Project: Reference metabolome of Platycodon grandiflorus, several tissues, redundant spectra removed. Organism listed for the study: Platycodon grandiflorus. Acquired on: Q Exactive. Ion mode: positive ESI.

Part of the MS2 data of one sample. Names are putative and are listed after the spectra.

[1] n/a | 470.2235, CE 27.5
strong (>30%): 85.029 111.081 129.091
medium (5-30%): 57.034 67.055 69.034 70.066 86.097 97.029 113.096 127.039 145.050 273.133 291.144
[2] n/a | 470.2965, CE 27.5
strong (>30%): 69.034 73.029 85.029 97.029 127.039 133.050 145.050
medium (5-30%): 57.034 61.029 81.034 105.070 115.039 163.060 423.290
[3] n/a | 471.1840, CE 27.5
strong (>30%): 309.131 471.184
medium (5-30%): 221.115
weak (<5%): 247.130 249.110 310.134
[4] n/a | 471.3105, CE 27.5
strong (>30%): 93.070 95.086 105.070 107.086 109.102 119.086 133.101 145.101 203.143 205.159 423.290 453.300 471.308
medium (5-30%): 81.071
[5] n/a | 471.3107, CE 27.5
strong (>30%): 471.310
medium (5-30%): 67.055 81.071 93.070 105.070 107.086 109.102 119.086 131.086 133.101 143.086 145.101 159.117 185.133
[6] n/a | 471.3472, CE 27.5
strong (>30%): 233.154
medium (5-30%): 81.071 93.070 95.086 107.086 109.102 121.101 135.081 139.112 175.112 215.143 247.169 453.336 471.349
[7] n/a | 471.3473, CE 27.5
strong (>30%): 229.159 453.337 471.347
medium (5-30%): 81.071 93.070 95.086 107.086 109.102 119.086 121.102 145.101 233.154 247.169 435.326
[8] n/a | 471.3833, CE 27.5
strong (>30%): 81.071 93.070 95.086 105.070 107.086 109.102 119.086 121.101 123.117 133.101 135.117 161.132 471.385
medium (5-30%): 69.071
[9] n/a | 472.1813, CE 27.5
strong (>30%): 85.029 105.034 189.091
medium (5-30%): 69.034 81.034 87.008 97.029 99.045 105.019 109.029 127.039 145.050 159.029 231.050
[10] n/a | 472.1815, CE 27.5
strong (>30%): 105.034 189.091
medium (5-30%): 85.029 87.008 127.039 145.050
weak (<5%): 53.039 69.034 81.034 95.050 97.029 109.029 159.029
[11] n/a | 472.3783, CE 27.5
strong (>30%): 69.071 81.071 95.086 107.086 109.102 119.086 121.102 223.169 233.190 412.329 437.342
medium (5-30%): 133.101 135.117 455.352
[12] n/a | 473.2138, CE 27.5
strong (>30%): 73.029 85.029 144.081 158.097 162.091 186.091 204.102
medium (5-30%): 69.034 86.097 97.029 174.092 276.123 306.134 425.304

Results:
1 (470.2235): Ion C19H36NO12+, likely [M+NH4]+ of C19H32O12; structure open.
Assigned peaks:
57.034 C3H5O+
67.055 C5H7+
69.034 C4H5O+
85.029 C4H5O2+
97.029 C5H5O2+
111.081 C7H11O+
113.096 C7H13O+
127.039 C6H7O3+
129.091 C7H13O2+
145.050 C6H9O4+
273.133 C13H21O6+
291.144 C13H23O7+
2 (470.2965): Ion C21H44NO10+, likely [M+NH4]+ of C21H40O10; structure open. Likely class: Fatty Acyls.
Assigned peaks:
57.034 C3H5O+
61.029 C2H5O2+
69.034 C4H5O+
73.029 C3H5O2+
81.034 C5H5O+
85.029 C4H5O2+
97.029 C5H5O2+
105.070 C8H9+
115.039 C5H7O3+
127.039 C6H7O3+
133.050 C5H9O4+
145.050 C6H9O4+
163.060 C6H11O5+
Chance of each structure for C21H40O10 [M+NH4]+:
CCCCCCCCCCOC1OC(COC2OCC(O)C(O)C2O)C(O)C(O)C1O (in silico) (15%)
other (85%)
3 (471.1840): Ion C20H32NaO11+, likely [M+Na]+ of C20H32O11; structure open.
Assigned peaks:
221.115 C11H18NaO3+
247.130 C13H20NaO3+
249.110 C12H18NaO4+
309.131 C14H22NaO6+
471.184 C20H32NaO11+ (precursor)
4 (471.3105): Unknown.
5 (471.3107): Level 3: related to the [M+H]+ ion of Alisol C monoacetate, CC(=O)OC(CC(C)C1=C2CC(O)C3C4(C)CCC(=O)C(C)(C)C4CCC3(C)C2(C)CC1=O)C1OC1(C)C, with -C3H6O (-58.0419 Da). That gives C29H42O5 ([M+H]+). Treat the relationship as a lead only.
Assigned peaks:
67.055 C5H7+
81.071 C6H9+
93.070 C7H9+
105.070 C8H9+
107.086 C8H11+
109.102 C8H13+
119.086 C9H11+
131.086 C10H11+
133.101 C10H13+
143.086 C11H11+
145.101 C11H13+
159.117 C12H15+
185.133 C14H17+
471.310 C29H43O5+ (precursor)
6 (471.3472): Ion formula C30H47O4+; adduct and structure open. Likely class: Prenol lipids.
Assigned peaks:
81.071 C6H9+
93.070 C7H9+
95.086 C7H11+
107.086 C8H11+
109.102 C8H13+
121.101 C9H13+
135.081 C9H11O+
139.112 C9H15O+
175.112 C12H15O+
215.143 C15H19O+
233.154 C15H21O2+
247.169 C16H23O2+
453.336 C30H45O3+ (H2O lost)
471.349 C30H47O4+ (precursor)
7 (471.3473): Ion formula C30H47O4+; adduct and structure open.
Assigned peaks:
81.071 C6H9+
93.070 C7H9+
95.086 C7H11+
107.086 C8H11+
109.102 C8H13+
119.086 C9H11+
121.102 C9H13+
145.101 C11H13+
229.159 C16H21O+
233.154 C15H21O2+
247.169 C16H23O2+
435.326 C30H43O2+ (2 H2O lost)
453.337 C30H45O3+ (H2O lost)
471.347 C30H47O4+ (precursor)
8 (471.3833): Ion C31H51O3+, likely [M+H]+ of C31H50O3; structure open.
Assigned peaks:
69.071 C5H9+
81.071 C6H9+
93.070 C7H9+
95.086 C7H11+
105.070 C8H9+
107.086 C8H11+
109.102 C8H13+
119.086 C9H11+
121.101 C9H13+
123.117 C9H15+
133.101 C10H13+
135.117 C10H15+
161.132 C12H17+
471.385 C31H51O3+ (precursor)
9 (472.1813): Ion C21H30NO11+, likely [M+NH4]+ of C21H26O11; structure open. Likely class: Fatty Acyls.
Assigned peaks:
69.034 C4H5O+
81.034 C5H5O+
85.029 C4H5O2+
87.008 C3H3O3+
97.029 C5H5O2+
99.045 C5H7O2+
105.019 C3H5O4+
105.034 C7H5O+
109.029 C6H5O2+
127.039 C6H7O3+
145.050 C6H9O4+
159.029 C6H7O5+
189.091 C12H13O2+
231.050 C9H11O7+
10 (472.1815): Ion C21H30NO11+, likely [M+NH4]+ of C21H26O11; structure open. Likely class: Fatty Acyls.
Assigned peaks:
69.034 C4H5O+
81.034 C5H5O+
85.029 C4H5O2+
87.008 C3H3O3+
97.029 C5H5O2+
105.034 C7H5O+
109.029 C6H5O2+
127.039 C6H7O3+
145.050 C6H9O4+
189.091 C12H13O2+
11 (472.3783): Ion formula probably C30H50NO3+.
Assigned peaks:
69.071 C5H9+
81.071 C6H9+
95.086 C7H11+
107.086 C8H11+
109.102 C8H13+
119.086 C9H11+
121.102 C9H13+
133.101 C10H13+
135.117 C10H15+
223.169 C14H23O2+
233.190 C16H25O+
437.342 C30H45O2+ (H2O + NH3 lost)
455.352 C30H47O3+ (NH3 lost)
12 (473.2138): Ion C21H33N2O10+, likely [M+NH4]+ of C21H29NO10; structure open.
Assigned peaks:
69.034 C4H5O+
73.029 C3H5O2+
85.029 C4H5O2+
86.097 C5H12N+
97.029 C5H5O2+
144.081 C10H10N+
158.097 C11H12N+
162.091 C10H12NO+
174.092 C11H12NO+
186.091 C12H12NO+
204.102 C12H14NO2+
276.123 C15H18NO4+
306.134 C16H20NO5+
